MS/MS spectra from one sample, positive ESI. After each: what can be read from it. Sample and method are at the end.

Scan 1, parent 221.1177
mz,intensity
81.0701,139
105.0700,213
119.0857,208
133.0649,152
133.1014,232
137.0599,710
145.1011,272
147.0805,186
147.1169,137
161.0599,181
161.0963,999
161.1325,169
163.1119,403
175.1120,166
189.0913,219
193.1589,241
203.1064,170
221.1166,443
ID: Composition C13H17O3+; not identified further. Estimated probability 1.00. Observed at 7.6 min.
Annotated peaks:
- 81.0701: C6H9+ (C7H8O3 lost)
- 105.0700: C8H9+ (C5H8O3 lost)
- 119.0857: C9H11+ (C4H6O3 lost)
- 133.0649: C9H9O+ (C4H8O2 lost)
- 133.1014: C10H13+ (C3H4O3 lost)
- 137.0599: C8H9O2+ (C5H8O lost)
- 145.1011: C11H13+ (C2H4O3 lost)
- 147.0805: C10H11O+ (C3H6O2 lost)
- 147.1169: C11H15+ (C2H2O3 lost)
- 161.0599: C10H9O2+ (C3H8O lost)
- 161.0963: C11H13O+ (C2H4O2 lost)
- 163.1119: C11H15O+ (C2H2O2 lost)
- 175.1120: C12H15O+ (CH2O2 lost)
- 189.0913: C12H13O2+ (CH4O lost)
- 203.1064: C13H15O2+ (H2O lost)
- 221.1166: precursor

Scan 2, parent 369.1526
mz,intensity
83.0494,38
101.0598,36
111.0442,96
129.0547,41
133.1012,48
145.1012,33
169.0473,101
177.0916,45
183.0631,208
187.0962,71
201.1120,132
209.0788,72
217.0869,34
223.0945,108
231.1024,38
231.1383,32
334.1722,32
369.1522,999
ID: Likely formula C16H26O8 ([M+Na]+, ion C16H26NaO8+). Estimated probability 0.97. Observed at 7.5 min.
Annotated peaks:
- 83.0494: C5H7O+
- 101.0598: C5H9O2+
- 111.0442: C6H7O2+
- 129.0547: C6H9O3+
- 133.1012: C10H13+
- 145.1012: C11H13+
- 169.0473: C6H10NaO4+
- 177.0916: C11H13O2+ (C5H13NaO6 lost)
- 183.0631: C7H12NaO4+ (C9H14O4 lost)
- 187.0962: C9H15O4+ (C7H11NaO4 lost)
- 201.1120: C10H17O4+ (C6H9NaO4 lost)
- 209.0788: C9H14NaO4+ (C7H12O4 lost)
- 217.0869: C13H13O3+ (C3H13NaO5 lost)
- 223.0945: C10H16NaO4+ (C6H10O4 lost)
- 231.1024: C14H15O3+ (C2H11NaO5 lost)
- 231.1383: C15H19O2+ (CH7NaO6 lost)
- 369.1522: precursor

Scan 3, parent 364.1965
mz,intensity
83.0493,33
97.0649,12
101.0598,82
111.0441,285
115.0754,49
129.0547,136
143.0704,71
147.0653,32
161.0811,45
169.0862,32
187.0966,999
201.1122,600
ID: Likely formula C16H26O8 ([M+NH4]+, ion C16H30NO8+). Estimated probability 0.99. Observed at 7.5 min.
Annotated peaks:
- 101.0598: C5H9O2+
- 111.0441: C6H7O2+
- 115.0754: C6H11O2+
- 129.0547: C6H9O3+
- 143.0704: C7H11O3+
- 161.0811: C7H13O4+
- 187.0966: C9H15O4+ (C7H15NO4 lost)
- 201.1122: C10H17O4+ (C6H13NO4 lost)

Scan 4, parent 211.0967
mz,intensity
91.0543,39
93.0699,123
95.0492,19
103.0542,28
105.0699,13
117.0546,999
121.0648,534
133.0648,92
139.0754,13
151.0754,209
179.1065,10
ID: Likely formula C11H14O4 ([M+H]+, ion C11H15O4+). Estimated probability 0.99. Observed at 7.6 min.
Annotated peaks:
- 93.0699: C7H9+ (C4H6O4 lost)
- 117.0546: C5H9O3+ (C6H6O lost)
- 121.0648: C8H9O+ (C3H6O3 lost)
- 133.0648: C9H9O+ (C2H6O3 lost)
- 151.0754: C9H11O2+ (C2H4O2 lost)

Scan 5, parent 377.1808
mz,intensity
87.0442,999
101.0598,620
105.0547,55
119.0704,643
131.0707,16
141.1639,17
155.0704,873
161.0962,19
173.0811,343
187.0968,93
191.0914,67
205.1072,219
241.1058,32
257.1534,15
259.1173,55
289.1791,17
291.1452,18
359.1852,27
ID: Composition C17H29O9+; not identified further. Likely class: Carboxylic acids and derivatives. Estimated probability 1.00. Observed at 7.5 min.
Annotated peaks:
- 87.0442: C4H7O2+
- 101.0598: C5H9O2+
- 105.0547: C4H9O3+
- 119.0704: C5H11O3+
- 155.0704: C8H11O3+
- 173.0811: C8H13O4+
- 187.0968: C9H15O4+ (C8H14O5 lost)
- 191.0914: C8H15O5+ (C9H14O4 lost)
- 205.1072: C9H17O5+ (C8H12O4 lost)
- 259.1173: C12H19O6+ (C5H10O3 lost)

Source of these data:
Source given for the study: environmental samples
Acquired on: Q Exactive
Preparation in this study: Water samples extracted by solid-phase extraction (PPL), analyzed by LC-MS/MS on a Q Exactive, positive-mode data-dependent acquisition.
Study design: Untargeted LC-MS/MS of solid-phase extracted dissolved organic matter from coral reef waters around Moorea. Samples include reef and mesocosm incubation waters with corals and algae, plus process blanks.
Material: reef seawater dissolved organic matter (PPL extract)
Setting: coral reef, Moorea
Extract: solid-phase extraction (PPL)
Study: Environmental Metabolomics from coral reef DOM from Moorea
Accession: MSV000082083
